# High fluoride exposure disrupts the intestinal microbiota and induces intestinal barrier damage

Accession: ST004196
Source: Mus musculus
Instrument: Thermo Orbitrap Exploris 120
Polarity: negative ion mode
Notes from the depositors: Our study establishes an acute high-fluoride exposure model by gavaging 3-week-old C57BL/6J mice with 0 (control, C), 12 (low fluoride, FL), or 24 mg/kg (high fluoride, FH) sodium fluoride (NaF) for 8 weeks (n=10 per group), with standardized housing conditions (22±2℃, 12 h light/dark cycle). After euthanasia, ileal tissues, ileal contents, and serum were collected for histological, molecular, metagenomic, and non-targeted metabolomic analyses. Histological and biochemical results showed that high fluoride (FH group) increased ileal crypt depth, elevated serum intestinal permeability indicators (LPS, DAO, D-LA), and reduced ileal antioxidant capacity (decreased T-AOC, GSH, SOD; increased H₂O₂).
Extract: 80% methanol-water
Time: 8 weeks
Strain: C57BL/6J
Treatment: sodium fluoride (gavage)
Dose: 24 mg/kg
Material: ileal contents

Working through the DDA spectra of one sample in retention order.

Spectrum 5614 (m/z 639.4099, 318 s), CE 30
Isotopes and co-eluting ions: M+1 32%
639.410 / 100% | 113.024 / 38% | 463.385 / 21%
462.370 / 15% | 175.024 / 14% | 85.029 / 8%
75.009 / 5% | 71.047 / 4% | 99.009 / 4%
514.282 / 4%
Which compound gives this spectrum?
Ion C35H59O10-, likely [M-H]- of C35H60O10; structure open.
Fragment ions: 639.410 precursor | 462.370 C29H50O4-• | 175.024 C6H7O6- | 113.024 C5H5O3- | 99.009 C4H3O3- | 85.029 C4H5O2- | 75.009 C2H3O3-

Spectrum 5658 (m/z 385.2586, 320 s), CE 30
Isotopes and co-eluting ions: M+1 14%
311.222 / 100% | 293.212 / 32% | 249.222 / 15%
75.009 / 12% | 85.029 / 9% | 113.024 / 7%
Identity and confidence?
Ion formula C21H37O6-; adduct and structure open. Class: Fatty Acyls.
Fragment ions: 311.222 C18H31O4- | 293.212 C18H29O3- | 249.222 C17H29O- | 113.024 C5H5O3- | 85.029 C4H5O2- | 75.009 C2H3O3-

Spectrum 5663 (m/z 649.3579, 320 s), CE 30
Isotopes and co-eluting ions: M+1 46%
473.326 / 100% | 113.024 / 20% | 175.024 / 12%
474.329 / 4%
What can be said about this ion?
Ion C35H53O11-, likely [M-H]- of C35H54O11; structure open.
Fragment ions: 473.326 C29H45O5- | 175.024 C6H7O6- | 113.024 C5H5O3-

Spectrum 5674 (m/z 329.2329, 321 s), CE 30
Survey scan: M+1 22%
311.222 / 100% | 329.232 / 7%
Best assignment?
Ion C18H33O5-, likely [M-H]- of C18H34O5; structure open. Class: Fatty Acyls.
Fragment ions: 329.232 precursor | 311.222 C18H31O4-

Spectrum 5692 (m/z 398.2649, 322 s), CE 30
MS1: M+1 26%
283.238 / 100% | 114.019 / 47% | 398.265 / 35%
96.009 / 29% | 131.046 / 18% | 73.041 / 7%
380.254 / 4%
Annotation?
Ion formula C20H36N3O5-; adduct and structure open. Class: Carboxylic acids and derivatives.
Fragment ions: 398.265 precursor | 380.254 C20H34N3O4- | 283.238 C16H31N2O2- | 131.046 C4H7N2O3- | 114.019 C4H4NO3- | 96.009 C4H2NO2- | 73.041 C2H5N2O-

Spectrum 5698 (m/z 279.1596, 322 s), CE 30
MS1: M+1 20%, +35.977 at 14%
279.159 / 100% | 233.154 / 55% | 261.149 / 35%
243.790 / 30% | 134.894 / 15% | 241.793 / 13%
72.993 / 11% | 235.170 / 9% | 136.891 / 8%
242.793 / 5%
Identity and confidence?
Ion formula C16H23O4-; adduct and structure open.
Fragment ions: 279.159 precursor | 261.149 C16H21O3- | 235.170 C15H23O2- | 233.154 C15H21O2- | 72.993 C2HO3-

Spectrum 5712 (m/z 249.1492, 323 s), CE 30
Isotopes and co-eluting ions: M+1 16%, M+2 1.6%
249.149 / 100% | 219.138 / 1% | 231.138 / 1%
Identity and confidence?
Ion formula C15H21O3-; adduct and structure open. Class: Prenol lipids.
Fragment ions: 249.149 precursor | 231.138 C15H19O2- | 219.138 C14H19O2-

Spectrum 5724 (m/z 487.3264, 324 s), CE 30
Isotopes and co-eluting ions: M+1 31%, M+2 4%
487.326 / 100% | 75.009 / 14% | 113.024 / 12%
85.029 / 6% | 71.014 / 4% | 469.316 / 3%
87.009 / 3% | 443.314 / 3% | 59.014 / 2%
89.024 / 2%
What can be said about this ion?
Ion C26H47O8-, likely [M-H]- of C26H48O8; structure open.
Fragment ions: 487.326 precursor | 469.316 C26H45O7- | 113.024 C5H5O3- | 89.024 C3H5O3- | 87.009 C3H3O3- | 85.029 C4H5O2- | 75.009 C2H3O3- | 71.014 C3H3O2- | 59.014 C2H3O2-

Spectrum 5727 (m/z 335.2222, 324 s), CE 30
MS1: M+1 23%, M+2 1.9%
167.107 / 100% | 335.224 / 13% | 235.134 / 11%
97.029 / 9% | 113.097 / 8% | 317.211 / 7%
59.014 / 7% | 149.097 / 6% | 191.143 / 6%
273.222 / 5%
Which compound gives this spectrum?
Ion formula C20H31O4-; adduct and structure open. Class: Fatty Acyls.
Fragment ions: 335.224 precursor | 317.211 C20H29O3- | 273.222 C19H29O- | 235.134 C14H19O3- | 191.143 C13H19O- | 167.107 C10H15O2- | 149.097 C10H13O- | 113.097 C7H13O- | 97.029 C5H5O2- | 59.014 C2H3O2-

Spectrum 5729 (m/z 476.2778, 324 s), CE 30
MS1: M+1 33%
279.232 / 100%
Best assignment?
Lipid: LPE 18:2 (C23H44NO7P, [M-H]-). The chain is known only by its carbons and double bonds.
Fragment ions: 279.232 C18H31O2-

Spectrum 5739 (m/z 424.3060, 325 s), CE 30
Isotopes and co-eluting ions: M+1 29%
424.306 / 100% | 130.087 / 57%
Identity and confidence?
Ion C24H42NO5-, likely [M-H]- of C24H43NO5; structure open. Class: Carboxylic acids and derivatives.
Fragment ions: 424.306 precursor | 130.087 C6H12NO2-

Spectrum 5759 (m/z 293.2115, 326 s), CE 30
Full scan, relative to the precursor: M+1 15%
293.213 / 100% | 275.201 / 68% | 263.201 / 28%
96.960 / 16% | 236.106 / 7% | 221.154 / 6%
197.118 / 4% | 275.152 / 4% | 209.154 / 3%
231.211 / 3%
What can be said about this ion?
Ion formula C18H29O3-; adduct and structure open. Class: Fatty Acyls.
Fragment ions: 293.213 precursor | 275.201 C18H27O2- | 263.201 C17H27O2- | 231.211 C17H27- | 221.154 C14H21O2- | 209.154 C13H21O2- | 197.118 C11H17O3-

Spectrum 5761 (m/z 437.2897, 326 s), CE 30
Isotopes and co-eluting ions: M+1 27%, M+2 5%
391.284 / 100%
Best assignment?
Ion formula C25H41O6-; adduct and structure open. Class: Steroids and steroid derivatives.
Fragment ions: 391.284 C24H39O4-

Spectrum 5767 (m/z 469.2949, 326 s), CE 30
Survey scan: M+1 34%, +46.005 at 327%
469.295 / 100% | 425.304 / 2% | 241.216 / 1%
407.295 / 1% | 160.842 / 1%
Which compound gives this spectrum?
Ion C29H41O5-, likely [M-H]- of C29H42O5; structure open.
Fragment ions: 469.295 precursor | 425.304 C28H41O3- | 407.295 C28H39O2- | 241.216 C15H29O2-

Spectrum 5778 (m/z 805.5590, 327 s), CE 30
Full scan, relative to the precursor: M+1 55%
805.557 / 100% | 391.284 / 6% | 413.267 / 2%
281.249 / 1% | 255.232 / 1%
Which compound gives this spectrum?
Ion formula C48H78NaO8-; adduct and structure open. Another ion of the same compound would help confirm this.
Fragment ions: 805.557 precursor | 413.267 C24H38NaO4- | 391.284 C24H39O4- | 281.249 C18H33O2- | 255.232 C16H31O2-

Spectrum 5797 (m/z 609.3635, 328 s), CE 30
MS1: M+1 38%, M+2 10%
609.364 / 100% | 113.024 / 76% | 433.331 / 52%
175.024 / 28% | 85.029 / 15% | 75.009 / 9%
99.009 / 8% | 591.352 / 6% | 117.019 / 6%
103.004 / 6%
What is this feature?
Ion formula C33H53O10-; adduct and structure open.
Fragment ions: 609.364 precursor | 591.352 C33H51O9- | 433.331 C27H45O4- | 175.024 C6H7O6- | 117.019 C4H5O4- | 113.024 C5H5O3- | 103.004 C3H3O4- | 99.009 C4H3O3- | 85.029 C4H5O2- | 75.009 C2H3O3-

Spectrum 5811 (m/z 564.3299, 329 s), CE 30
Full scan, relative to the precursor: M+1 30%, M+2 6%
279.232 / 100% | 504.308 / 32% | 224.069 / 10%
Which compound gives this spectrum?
Fragments are those of a lysophosphatidylcholine. Mass fits LPC 18:2, C26H50NO7P, as [M+HCOO]-. The chain is known only by its carbons and double bonds.
Fragment ions: 504.308 C25H47NO7P- | 279.232 C18H31O2- | 224.069 C7H15NO5P-

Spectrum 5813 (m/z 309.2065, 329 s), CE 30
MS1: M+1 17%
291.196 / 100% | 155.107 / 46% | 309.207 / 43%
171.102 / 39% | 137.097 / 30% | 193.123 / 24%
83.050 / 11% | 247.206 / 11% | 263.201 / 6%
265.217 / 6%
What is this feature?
Ion formula C18H29O4-; adduct and structure open. Class: Fatty Acyls.
Fragment ions: 309.207 precursor | 291.196 C18H27O3- | 265.217 C17H29O2- | 263.201 C17H27O2- | 247.206 C17H27O- | 193.123 C12H17O2- | 171.102 C9H15O3- | 155.107 C9H15O2- | 137.097 C9H13O- | 83.050 C5H7O-

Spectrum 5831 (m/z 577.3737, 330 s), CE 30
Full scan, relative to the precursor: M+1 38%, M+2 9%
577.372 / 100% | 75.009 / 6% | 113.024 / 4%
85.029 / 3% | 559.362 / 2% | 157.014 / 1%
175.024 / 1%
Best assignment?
Ion C33H53O8-, likely [M-H]- of C33H54O8; structure open. Class: Steroids and steroid derivatives.
Chance of each structure for C33H54O8 [M-H]-: CC(C)CC(=O)CC(C)C1CCC2C3CCC4CC(OC5OC(C(=O)O)C(O)C(O)C5O)CCC4(C)C3CCC12C 5% | CC(CCCC(C)(C)O)C1CCC2C3CC=C4CC(OC5OC(C(=O)O)C(O)C(O)C5O)CCC4(C)C3CCC12C (in silico) 5% | something else 90%
Fragment ions: 577.372 precursor | 559.362 C33H51O7- | 175.024 C6H7O6- | 157.014 C6H5O5- | 113.024 C5H5O3- | 85.029 C4H5O2- | 75.009 C2H3O3-

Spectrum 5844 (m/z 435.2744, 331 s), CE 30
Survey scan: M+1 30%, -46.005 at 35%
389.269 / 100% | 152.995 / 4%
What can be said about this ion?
Ion formula C25H39O6-; adduct and structure open. Class: Steroids and steroid derivatives.
Fragment ions: 389.269 C24H37O4-

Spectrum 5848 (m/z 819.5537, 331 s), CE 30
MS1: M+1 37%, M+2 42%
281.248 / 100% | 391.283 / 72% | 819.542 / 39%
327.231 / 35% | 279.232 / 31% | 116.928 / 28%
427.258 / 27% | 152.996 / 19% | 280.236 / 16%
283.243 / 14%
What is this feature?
Ion formula C48H80ClO8-; adduct and structure open. Another ion of the same compound would help confirm this.
Fragment ions: 391.283 C24H39O4- | 327.231 C22H31O2- | 283.243 C21H31- | 281.248 C18H33O2- | 279.232 C18H31O2- | 152.996 C4H6ClO4-

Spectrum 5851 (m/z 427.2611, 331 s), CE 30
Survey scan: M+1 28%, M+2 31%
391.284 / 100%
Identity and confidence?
Ion formula C24H40ClO4-; adduct and structure open.
Chance of each structure for C24H40O4 [M+Cl]-: ChenoDeoxyCholic acid, CC(CCC(=O)O)C1CCC2C3C(O)CC4CC(O)CCC4(C)C3CCC12C 16% | Deoxycholic acid, CC(CCC(=O)O)C1CCC2C3CCC4CC(O)CCC4(C)C3CC(O)C12C 11% | something else 73%
Fragment ions: 391.284 C24H39O4-

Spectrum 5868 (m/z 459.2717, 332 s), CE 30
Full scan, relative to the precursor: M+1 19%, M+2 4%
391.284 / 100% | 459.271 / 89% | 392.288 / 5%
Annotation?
Ion formula C25H40NaO6-; adduct and structure open. Another ion of the same compound would help confirm this.
Fragment ions: 459.271 precursor | 391.284 C24H39O4-

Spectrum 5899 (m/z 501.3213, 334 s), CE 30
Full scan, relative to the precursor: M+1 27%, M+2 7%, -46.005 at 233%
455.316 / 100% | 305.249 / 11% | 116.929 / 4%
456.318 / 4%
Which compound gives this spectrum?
Ion formula C30H45O6-; adduct and structure open.
Fragment ions: 455.316 C29H43O4- | 305.249 C20H33O2-

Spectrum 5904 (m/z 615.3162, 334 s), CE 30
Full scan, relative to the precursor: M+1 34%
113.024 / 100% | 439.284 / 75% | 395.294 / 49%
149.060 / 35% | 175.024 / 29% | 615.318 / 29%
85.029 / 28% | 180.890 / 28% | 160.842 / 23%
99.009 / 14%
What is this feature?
Ion formula C34H47O10-; adduct and structure open.
Fragment ions: 615.318 precursor | 439.284 C28H39O4- | 395.294 C27H39O2- | 175.024 C6H7O6- | 149.060 C9H9O2- | 113.024 C5H5O3- | 99.009 C4H3O3- | 85.029 C4H5O2-

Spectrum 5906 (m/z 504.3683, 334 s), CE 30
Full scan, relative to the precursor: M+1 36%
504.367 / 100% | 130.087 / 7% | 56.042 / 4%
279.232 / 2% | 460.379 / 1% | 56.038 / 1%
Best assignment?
Ion C30H50NO5-, likely [M-H]- of C30H51NO5; structure open. Class: Steroids and steroid derivatives.
Chance of each structure for C30H51NO5 [M-H]-: CC(CCC(=O)NCCCCCC(=O)O)C1CCC2C3C(O)CC4CC(O)CCC4(C)C3CCC12C 8% | leucinodeoxycholic acid, CC(C)CC(NC(=O)CCC(C)C1CCC2C3CCC4CC(O)CCC4(C)C3CC(O)C12C)C(=O)O 6% | Leucine conjugated chenodeoxycholic acid, CC(C)CC(NC(=O)CCC(C)C1CCC2C3C(O)CC4CC(O)CCC4(C)C3CCC12C)C(=O)O 5% | Ile-CDCA, CCC(C)C(NC(=O)CCC(C)C1CCC2C3C(O)CC4CC(O)CCC4(C)C3CCC12C)C(=O)O 5% | CC(C)CC(NC(=O)CCC(C)C1CCC2C3CC(O)C4CC(O)CCC4(C)C3CCC12C)C(=O)O (in silico) 3% | something else 73%
Fragment ions: 504.367 precursor | 460.379 C29H50NO3- | 279.232 C18H31O2- | 130.087 C6H12NO2-

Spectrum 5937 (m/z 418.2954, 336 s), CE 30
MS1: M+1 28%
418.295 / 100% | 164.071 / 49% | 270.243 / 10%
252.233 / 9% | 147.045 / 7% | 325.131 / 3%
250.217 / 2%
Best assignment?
Ion C25H40NO4-, likely [M-H]- of C25H41NO4; structure open. Class: Carboxylic acids and derivatives.
Fragment ions: 418.295 precursor | 270.243 C16H32NO2- | 252.233 C16H30NO- | 250.217 C16H28NO- | 164.071 C9H10NO2- | 147.045 C9H7O2-

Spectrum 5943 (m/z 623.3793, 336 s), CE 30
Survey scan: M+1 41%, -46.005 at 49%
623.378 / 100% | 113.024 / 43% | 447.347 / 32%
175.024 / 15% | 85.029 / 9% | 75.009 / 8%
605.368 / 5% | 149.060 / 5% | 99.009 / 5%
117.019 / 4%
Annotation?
Ion formula C34H55O10-; adduct and structure open.
Fragment ions: 623.378 precursor | 605.368 C34H53O9- | 447.347 C28H47O4- | 175.024 C6H7O6- | 149.060 C9H9O2- | 117.019 C4H5O4- | 113.024 C5H5O3- | 99.009 C4H3O3- | 85.029 C4H5O2- | 75.009 C2H3O3-

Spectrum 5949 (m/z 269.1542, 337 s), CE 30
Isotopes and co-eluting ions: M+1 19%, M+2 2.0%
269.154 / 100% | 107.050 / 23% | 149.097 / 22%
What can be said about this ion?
Ion C18H21O2-, likely [M-H]- of C18H22O2; structure open. Class: Benzene and substituted derivatives.
Fragment ions: 269.154 precursor | 149.097 C10H13O- | 107.050 C7H7O-

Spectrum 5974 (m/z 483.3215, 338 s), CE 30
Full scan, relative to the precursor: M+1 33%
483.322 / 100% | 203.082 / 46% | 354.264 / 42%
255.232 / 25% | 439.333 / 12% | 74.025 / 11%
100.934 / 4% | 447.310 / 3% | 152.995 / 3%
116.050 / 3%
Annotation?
Ion C29H43N2O4-, likely [M-H]- of C29H44N2O4; structure open. Class: Carboxylic acids and derivatives.
Fragment ions: 483.322 precursor | 354.264 C20H36NO4- | 255.232 C16H31O2- | 203.082 C11H11N2O2- | 116.050 C8H6N- | 74.025 C2H4NO2-
